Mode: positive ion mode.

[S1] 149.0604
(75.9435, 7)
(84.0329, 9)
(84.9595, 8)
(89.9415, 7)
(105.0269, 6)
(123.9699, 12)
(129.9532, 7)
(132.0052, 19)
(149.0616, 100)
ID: No annotation. RT 66 s.

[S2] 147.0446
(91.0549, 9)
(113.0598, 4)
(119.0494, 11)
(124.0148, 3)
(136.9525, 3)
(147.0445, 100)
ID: The ion is C9H7O2+. RT 77 s.
Assigned peaks: 91.0549 = C7H7+ loss of C2O2; 119.0494 = C8H7O+ loss of CO; 147.0445 = precursor

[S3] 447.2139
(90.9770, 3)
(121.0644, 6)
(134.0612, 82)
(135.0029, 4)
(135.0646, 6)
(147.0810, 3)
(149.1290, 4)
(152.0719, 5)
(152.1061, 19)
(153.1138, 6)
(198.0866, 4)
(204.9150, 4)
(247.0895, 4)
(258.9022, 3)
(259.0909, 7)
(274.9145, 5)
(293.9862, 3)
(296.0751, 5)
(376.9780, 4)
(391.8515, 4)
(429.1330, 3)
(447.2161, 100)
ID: Likely formula C23H30N2O7 ([M+H]+, ion C23H31N2O7+). RT 161 s.
Assigned peaks: 121.0644 = C8H9O+; 134.0612 = C8H8NO+; 135.0029 = C2H3N2O5+; 147.0810 = C10H11O+; 149.1290 = C6H17N2O2+; 152.0719 = C8H10NO2+; 152.1061 = C9H14NO+; 259.0909 = C10H15N2O6+; 296.0751 = C13H14NO7+; 447.2161 = precursor
Structure candidates for C23H30N2O7 [M+H]+, most likely first: CNCCc1ccc(OC2OC(COC(=O)c3ccccc3NC)C(O)C(O)C2O)cc1 (in silico) (0.18); something else (0.82)

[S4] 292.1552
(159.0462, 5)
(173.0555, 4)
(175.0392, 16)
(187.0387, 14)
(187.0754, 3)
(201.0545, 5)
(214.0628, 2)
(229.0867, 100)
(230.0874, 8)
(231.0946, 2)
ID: Likely formula C16H18O4 ([M+NH4]+, ion C16H22NO4+). RT 270 s.
Assigned peaks: 175.0392 = C10H7O3+; 229.0867 = C14H13O3+ loss of C2H9NO

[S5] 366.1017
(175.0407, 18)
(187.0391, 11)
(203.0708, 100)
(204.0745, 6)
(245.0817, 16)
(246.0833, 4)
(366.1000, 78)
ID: The ion is C17H20NO6S+. RT 148 s.
Assigned peaks: 175.0407 = C7H11O3S+; 187.0391 = C11H7O3+; 203.0708 = C12H11O3+; 366.1000 = precursor

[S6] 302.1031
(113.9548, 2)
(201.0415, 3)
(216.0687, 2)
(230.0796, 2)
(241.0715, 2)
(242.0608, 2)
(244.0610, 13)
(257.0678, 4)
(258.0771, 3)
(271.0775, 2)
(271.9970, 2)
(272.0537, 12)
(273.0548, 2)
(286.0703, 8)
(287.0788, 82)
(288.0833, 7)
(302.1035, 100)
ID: Likely formula C16H15NO5 ([M+H]+, ion C16H16NO5+). RT 295 s.
Assigned peaks: 244.0610 = C13H10NO4+ loss of C3H6O; 272.0537 = C14H10NO5+ loss of C2H6; 286.0703 = C15H12NO5+ loss of CH4; 302.1035 = precursor
Structure candidates for C16H15NO5 [M+H]+, most likely first: Citpressine I, COc1cc(O)c2c(=O)c3ccc(O)c(OC)c3n(C)c2c1 (0.32); grandisine I, COc1cc(O)c2c(=O)c3ccc(OC)c(O)c3n(C)c2c1 (0.09); something else (0.59)

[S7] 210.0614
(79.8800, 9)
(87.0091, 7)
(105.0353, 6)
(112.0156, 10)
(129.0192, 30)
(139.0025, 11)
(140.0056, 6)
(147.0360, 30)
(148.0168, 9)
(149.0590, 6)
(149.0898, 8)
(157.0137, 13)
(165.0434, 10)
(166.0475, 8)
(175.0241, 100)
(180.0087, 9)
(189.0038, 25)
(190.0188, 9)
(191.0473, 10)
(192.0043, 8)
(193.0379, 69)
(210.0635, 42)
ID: The ion is C6H12NO7+. RT 19 s.
Assigned peaks: 87.0091 = C3H3O3+; 129.0192 = C5H5O4+ loss of CH7NO3; 157.0137 = C6H5O5+ loss of 2 H2O + NH3; 175.0241 = C6H7O6+ loss of H2O + NH3

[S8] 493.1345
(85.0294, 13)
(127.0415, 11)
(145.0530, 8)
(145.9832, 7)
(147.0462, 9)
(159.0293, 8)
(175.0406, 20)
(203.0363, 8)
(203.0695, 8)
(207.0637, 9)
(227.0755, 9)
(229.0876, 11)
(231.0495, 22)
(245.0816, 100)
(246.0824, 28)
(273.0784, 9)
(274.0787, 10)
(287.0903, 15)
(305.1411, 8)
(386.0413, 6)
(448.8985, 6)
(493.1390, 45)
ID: The ion is C23H25O12+. Class: Coumarins and derivatives. RT 176 s.
Assigned peaks: 85.0294 = C4H5O2+; 159.0293 = C6H7O5+; 203.0695 = C12H11O3+; 207.0637 = C11H11O4+; 227.0755 = C7H15O8+; 229.0876 = C14H13O3+; 231.0495 = C9H11O7+; 245.0816 = C14H13O4+; 287.0903 = C16H15O5+; 493.1390 = precursor

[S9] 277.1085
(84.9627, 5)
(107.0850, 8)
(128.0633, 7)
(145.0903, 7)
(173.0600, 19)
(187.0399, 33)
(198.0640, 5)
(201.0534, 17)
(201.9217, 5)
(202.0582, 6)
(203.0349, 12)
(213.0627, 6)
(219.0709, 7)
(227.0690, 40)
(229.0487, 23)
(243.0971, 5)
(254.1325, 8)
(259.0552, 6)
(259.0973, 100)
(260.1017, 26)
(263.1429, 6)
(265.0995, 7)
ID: Likely formula C15H16O5 ([M+H]+, ion C15H17O5+). RT 210 s.
Assigned peaks: 107.0850 = C8H11+; 173.0600 = C11H9O2+; 187.0399 = C11H7O3+ loss of C4H10O2; 201.0534 = C12H9O3+ loss of C3H8O2; 203.0349 = C11H7O4+ loss of C4H10O; 227.0690 = C14H11O3+ loss of CH6O2; 229.0487 = C13H9O4+ loss of C2H8O; 259.0973 = C15H15O4+ loss of H2O

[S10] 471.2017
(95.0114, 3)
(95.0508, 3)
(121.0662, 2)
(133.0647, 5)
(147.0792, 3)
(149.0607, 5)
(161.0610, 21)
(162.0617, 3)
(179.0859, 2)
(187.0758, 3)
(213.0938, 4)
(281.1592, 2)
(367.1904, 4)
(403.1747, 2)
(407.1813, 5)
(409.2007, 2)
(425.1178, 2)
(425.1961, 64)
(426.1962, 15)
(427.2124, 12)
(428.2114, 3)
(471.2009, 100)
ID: Formula C26H30O8, ion [M+H]+. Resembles Limonin (CC1(C)OC2CC(=O)OCC23C1CC(=O)C1(C)C3CCC2(C)C(c3ccoc3)OC(=O)C3OC321) but not peak for peak; possibly an isomer. RT 157 s.
Assigned peaks: 95.0114 = C5H3O2+; 133.0647 = C9H9O+; 147.0792 = C10H11O+; 149.0607 = C9H9O2+; 161.0610 = C10H9O2+; 187.0758 = C12H11O2+; 367.1904 = C23H27O4+; 407.1813 = C25H27O5+ loss of CH2O2 + H2O; 409.2007 = C25H29O5+ loss of CH2O3; 425.1961 = C25H29O6+ loss of CH2O2; 427.2124 = C25H31O6+ loss of CO2; 471.2009 = precursor

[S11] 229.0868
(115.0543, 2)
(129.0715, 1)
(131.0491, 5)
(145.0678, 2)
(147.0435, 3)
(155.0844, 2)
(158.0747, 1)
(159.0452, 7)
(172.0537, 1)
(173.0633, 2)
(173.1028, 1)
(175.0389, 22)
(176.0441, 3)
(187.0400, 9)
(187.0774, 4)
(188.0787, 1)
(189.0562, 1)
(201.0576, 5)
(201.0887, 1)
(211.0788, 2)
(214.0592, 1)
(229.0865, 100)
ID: Likely formula C14H12O3 ([M+H]+, ion C14H13O3+). RT 268 s.
Assigned peaks: 115.0543 = C9H7+; 131.0491 = C9H7O+ loss of C5H6O2; 147.0435 = C9H7O2+ loss of C5H6O; 155.0844 = C12H11+ loss of C2H2O3; 159.0452 = C10H7O2+ loss of C4H6O; 175.0389 = C10H7O3+ loss of C4H6; 187.0400 = C11H7O3+ loss of C3H6; 189.0562 = C11H9O3+ loss of C3H4; 229.0865 = precursor
Structure candidates for C14H12O3 [M+H]+, most likely first: Seselin, CC1(C)C=Cc2c(ccc3ccc(=O)oc23)O1 (0.19); Xanthyletin, CC1(C)C=Cc2cc3ccc(=O)oc3cc2O1 (0.11); something else (0.70)

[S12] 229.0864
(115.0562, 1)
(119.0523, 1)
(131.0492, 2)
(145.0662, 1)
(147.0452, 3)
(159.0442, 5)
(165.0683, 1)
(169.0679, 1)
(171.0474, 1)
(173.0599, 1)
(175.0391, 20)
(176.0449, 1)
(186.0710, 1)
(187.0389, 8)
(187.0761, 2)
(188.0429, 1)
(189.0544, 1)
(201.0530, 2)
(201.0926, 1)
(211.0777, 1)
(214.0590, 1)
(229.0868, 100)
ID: The ion is C14H13O3+. RT 270 s.
Assigned peaks: 131.0492 = C9H7O+ loss of C5H6O2; 147.0452 = C9H7O2+ loss of C5H6O; 159.0442 = C10H7O2+ loss of C4H6O; 173.0599 = C11H9O2+ loss of C3H4O; 175.0391 = C10H7O3+ loss of C4H6; 187.0389 = C11H7O3+ loss of C3H6; 187.0761 = C12H11O2+ loss of C2H2O; 189.0544 = C11H9O3+ loss of C3H4; 201.0530 = C12H9O3+ loss of C2H4; 201.0926 = C13H13O2+ loss of CO; 229.0868 = precursor

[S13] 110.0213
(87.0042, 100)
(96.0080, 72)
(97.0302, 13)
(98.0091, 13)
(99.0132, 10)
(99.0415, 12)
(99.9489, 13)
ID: Unassigned. RT 154 s.

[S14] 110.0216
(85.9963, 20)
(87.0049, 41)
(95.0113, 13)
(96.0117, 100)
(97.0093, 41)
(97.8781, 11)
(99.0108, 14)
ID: Unknown. RT 63 s.

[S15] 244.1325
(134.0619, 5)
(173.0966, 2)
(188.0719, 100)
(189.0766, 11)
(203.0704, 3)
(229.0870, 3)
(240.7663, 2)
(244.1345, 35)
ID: The ion is C15H18NO2+. May be an in-source fragment. RT 290 s.
Assigned peaks: 188.0719 = C11H10NO2+ loss of C4H8; 244.1345 = precursor

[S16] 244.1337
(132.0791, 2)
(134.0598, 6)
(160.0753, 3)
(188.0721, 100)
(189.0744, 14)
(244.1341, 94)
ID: The ion is C15H18NO2+. May be an in-source fragment. RT 292 s.
Assigned peaks: 134.0598 = C8H8NO+; 188.0721 = C11H10NO2+ loss of C4H8; 244.1341 = precursor

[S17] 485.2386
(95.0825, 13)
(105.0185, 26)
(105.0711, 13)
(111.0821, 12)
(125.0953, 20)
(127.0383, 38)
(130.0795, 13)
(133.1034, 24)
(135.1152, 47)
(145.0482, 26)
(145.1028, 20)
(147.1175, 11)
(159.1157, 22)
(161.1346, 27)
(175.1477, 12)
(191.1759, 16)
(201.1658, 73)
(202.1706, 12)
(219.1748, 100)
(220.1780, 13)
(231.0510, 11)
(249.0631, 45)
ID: The ion is C24H37O10+. RT 167 s.
Assigned peaks: 105.0185 = C3H5O4+; 105.0711 = C8H9+; 125.0953 = C8H13O+; 127.0383 = C6H7O3+; 135.1152 = C10H15+; 145.0482 = C6H9O4+; 147.1175 = C11H15+; 159.1157 = C12H15+; 175.1477 = C13H19+; 219.1748 = C15H23O+; 231.0510 = C9H11O7+

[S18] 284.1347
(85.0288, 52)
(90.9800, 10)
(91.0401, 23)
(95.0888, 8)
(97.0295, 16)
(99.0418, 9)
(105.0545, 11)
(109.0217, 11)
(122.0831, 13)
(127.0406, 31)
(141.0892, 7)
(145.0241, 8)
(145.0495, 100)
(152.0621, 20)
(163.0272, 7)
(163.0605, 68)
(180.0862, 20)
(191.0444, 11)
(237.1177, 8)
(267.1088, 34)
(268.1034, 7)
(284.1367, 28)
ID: The ion is C10H22NO8+. RT 35 s.
Assigned peaks: 85.0288 = C4H5O2+; 91.0401 = C3H7O3+; 97.0295 = C5H5O2+; 105.0545 = C4H9O3+; 145.0495 = C6H9O4+; 163.0605 = C6H11O5+; 180.0862 = C6H14NO5+; 267.1088 = C10H19O8+ loss of NH3; 268.1034 = C9H18NO8+ loss of CH4; 284.1367 = precursor

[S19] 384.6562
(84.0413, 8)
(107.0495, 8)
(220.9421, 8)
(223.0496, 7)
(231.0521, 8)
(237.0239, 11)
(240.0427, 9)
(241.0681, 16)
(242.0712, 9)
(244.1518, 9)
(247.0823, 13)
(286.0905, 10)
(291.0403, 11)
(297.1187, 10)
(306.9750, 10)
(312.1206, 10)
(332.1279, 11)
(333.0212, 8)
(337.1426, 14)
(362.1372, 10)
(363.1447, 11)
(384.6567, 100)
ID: No confident match or formula. RT 217 s.

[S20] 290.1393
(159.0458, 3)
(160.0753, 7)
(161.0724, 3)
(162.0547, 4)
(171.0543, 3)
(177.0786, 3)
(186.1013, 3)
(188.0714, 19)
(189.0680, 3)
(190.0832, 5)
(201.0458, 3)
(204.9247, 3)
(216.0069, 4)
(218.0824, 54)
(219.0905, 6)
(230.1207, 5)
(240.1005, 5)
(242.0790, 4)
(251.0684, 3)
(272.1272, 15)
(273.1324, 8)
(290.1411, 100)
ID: Likely formula C16H19NO4 ([M+H]+, ion C16H20NO4+). RT 129 s.
Assigned peaks: 160.0753 = C10H10NO+; 162.0547 = C9H8NO2+; 188.0714 = C11H10NO2+; 189.0680 = C15H9+; 218.0824 = C12H12NO3+ loss of C4H8O; 240.1005 = C15H14NO2+ loss of CH6O2; 242.0790 = C14H12NO3+ loss of C2H8O; 272.1272 = C16H18NO3+ loss of H2O; 290.1411 = precursor
Structure candidates for C16H19NO4 [M+H]+, most likely first: Balfourodine, COc1cccc2c(=O)c3c(n(C)c12)OC(C(C)(C)O)C3 (0.12); COc1cccc2c3c(c(=O)n(C)c12)CC(C(C)(C)O)O3 (0.12); COc1c2c(nc3c(OC)cccc13)OC(C)(C)C(O)C2 (0.07); COc1c2c(nc3c(OC)cccc13)OC(C(C)(C)O)C2 (0.04); something else (0.65)

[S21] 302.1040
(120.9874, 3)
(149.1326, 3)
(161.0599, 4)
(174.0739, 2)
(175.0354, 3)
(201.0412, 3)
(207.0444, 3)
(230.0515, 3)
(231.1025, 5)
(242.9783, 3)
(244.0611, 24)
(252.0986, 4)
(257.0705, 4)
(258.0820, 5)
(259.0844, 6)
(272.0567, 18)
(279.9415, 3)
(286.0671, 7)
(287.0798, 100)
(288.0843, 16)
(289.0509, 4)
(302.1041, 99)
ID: Likely formula C16H15NO5 ([M+H]+, ion C16H16NO5+). RT 293 s.
Assigned peaks: 231.1025 = C14H15O3+ loss of C2HNO2; 244.0611 = C13H10NO4+ loss of C3H6O; 272.0567 = C14H10NO5+ loss of C2H6; 302.1041 = precursor
Structure candidates for C16H15NO5 [M+H]+, most likely first: Citpressine I, COc1cc(O)c2c(=O)c3ccc(O)c(OC)c3n(C)c2c1 (0.32); grandisine I, COc1cc(O)c2c(=O)c3ccc(OC)c(O)c3n(C)c2c1 (0.09); something else (0.59)

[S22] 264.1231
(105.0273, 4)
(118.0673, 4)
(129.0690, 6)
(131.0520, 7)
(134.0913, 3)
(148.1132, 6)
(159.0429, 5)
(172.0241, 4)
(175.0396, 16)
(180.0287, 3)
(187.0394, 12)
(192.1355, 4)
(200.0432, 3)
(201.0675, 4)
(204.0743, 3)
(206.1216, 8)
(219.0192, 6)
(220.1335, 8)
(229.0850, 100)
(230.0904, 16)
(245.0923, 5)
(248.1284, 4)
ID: The ion is C14H18NO4+. RT 180 s.
Assigned peaks: 129.0690 = C10H9+; 148.1132 = C10H14N+; 159.0429 = C10H7O2+; 175.0396 = C10H7O3+ loss of C4H11NO; 187.0394 = C11H7O3+ loss of C3H11NO; 220.1335 = C13H18NO2+ loss of CO2; 229.0850 = C14H13O3+ loss of H2O + NH3

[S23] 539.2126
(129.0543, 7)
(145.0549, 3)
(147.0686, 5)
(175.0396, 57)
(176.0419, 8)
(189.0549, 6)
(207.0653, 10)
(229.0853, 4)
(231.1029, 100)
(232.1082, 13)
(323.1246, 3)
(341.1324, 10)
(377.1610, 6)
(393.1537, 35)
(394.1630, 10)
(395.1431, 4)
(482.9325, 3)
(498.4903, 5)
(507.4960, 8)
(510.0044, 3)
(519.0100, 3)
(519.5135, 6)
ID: Likely formula C26H34O12 ([M+H]+, ion C26H35O12+). Class: Coumarins and derivatives. RT 173 s.
Assigned peaks: 129.0543 = C6H9O3+; 175.0396 = C10H7O3+; 189.0549 = C11H9O3+; 207.0653 = C11H11O4+; 231.1029 = C14H15O3+; 377.1610 = C20H25O7+; 393.1537 = C20H25O8+
Structure candidates for C26H34O12 [M+H]+, most likely first: CC(C)=CCc1c(OC2OC(COC3OC(C)C(O)C(O)C3O)C(O)C(O)C2O)ccc2ccc(=O)oc12 (in silico) (0.18); something else (0.82)

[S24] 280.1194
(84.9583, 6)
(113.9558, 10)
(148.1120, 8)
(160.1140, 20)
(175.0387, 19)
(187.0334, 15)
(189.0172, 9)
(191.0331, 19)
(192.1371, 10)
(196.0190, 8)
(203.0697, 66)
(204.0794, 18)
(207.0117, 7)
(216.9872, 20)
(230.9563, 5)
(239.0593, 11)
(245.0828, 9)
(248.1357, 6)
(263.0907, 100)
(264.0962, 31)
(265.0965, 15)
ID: Likely formula C14H14O5 ([M+NH4]+, ion C14H18NO5+). Class: Coumarins and derivatives. RT 166 s.
Assigned peaks: 175.0387 = C10H7O3+; 191.0331 = C10H7O4+ loss of C4H11NO; 192.1371 = C12H18NO+ loss of C2O4; 203.0697 = C12H11O3+ loss of C2H7NO2; 245.0828 = C14H13O4+ loss of H2O + NH3; 263.0907 = C14H15O5+ loss of NH3
Structure candidates for C14H14O5 [M+NH4]+, most likely first: Khellactone, CC1(C)Oc2ccc3ccc(=O)oc3c2C(O)C1O (0.20); CC1(C)Oc2c(ccc3ccc(=O)oc23)C(O)C1O (0.08); something else (0.72)

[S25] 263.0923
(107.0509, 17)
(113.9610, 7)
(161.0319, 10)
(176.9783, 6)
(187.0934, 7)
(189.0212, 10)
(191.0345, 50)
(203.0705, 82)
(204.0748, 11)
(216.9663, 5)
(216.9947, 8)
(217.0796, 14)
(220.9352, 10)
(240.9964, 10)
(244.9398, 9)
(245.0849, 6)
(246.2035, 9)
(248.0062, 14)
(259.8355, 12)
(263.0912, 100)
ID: Likely formula C14H14O5 ([M+H]+, ion C14H15O5+). RT 167 s.
Assigned peaks: 191.0345 = C10H7O4+ loss of C4H8O; 203.0705 = C12H11O3+ loss of C2H4O2; 263.0912 = precursor
Structure candidates for C14H14O5 [M+H]+, most likely first: Khellactone, CC1(C)Oc2ccc3ccc(=O)oc3c2C(O)C1O (0.43); CC1(C)Oc2ccc3c(=O)ccoc3c2C(O)C1O (0.04); something else (0.53)

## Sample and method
Sample origin: Citrus sinensis
MS platform: maXis 4G
Preparation in this study: Plant tissue extracted with ethanol; LC-MS on a Bruker maXis 4G QTOF, samples run in plates.
Hlb disease rating: 4
Material: Roots
Health: Sick
Genotype: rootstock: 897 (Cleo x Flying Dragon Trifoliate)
Strain: Ruby Red
Study: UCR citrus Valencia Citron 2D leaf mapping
